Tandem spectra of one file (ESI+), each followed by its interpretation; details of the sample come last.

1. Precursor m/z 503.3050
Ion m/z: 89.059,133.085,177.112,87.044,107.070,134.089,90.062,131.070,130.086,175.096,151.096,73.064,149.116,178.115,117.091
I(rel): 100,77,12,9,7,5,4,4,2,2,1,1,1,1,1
ion: C4H9O2+ (piece *CCOCCO),C6H13O3+ (piece *CCOCCOCCO),C8H17O4+ (piece *CCOCCOCCOCCO),C4H7O2+,C4H11O3+ (piece *OCCOCCO),-,-,C6H11O3+,-,C8H15O4+,-,-,-,-,C6H13O2+
Interpretation: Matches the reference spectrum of undecaethylene glycol. Formula C22H46O12, ion [M+H]+, structure OCCOCCOCCOCCOCCOCCOCCOCCOCCOCCOCCO. (Organic oxygen compounds / Organooxygen compounds). Eluted at 3.8 min.

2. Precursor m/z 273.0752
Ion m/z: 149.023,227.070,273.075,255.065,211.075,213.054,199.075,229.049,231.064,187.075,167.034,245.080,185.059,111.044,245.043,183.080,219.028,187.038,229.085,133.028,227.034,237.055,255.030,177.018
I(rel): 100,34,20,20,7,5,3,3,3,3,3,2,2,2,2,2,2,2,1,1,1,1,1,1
ion: C8H5O3+,C14H11O3+ (CH2O2 lost),C15H13O5+ (precursor),C15H11O4+ (H2O lost),C14H11O2+ (CH2O3 lost),C13H9O3+ (C2H4O2 lost),-,-,-,-,-,-,-,-,-,-,-,-,-,-,-,-,-,-
Interpretation: The ion is C15H13O5+. Confidence 1.00. Eluted at 3.9 min.

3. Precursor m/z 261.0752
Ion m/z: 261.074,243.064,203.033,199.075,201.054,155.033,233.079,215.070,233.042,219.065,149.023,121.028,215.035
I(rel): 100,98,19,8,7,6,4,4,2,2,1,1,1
ion: C14H13O5+ (precursor),C14H11O4+ (H2O lost),C11H7O4+ (C3H6O lost),C13H11O2+ (CH2O3 lost),C12H9O3+ (C2H4O2 lost),C7H7O4+,-,-,-,-,-,-,-
Interpretation: Likely formula C14H12O5 ([M+H]+, ion C14H13O5+). Confidence 0.74. Eluted at 3.9 min.

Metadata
Source given for the study: environmental samples
MS platform: LTQ Orbitrap Elite
Sample metadata: material: sea spray aerosol on filter
Project: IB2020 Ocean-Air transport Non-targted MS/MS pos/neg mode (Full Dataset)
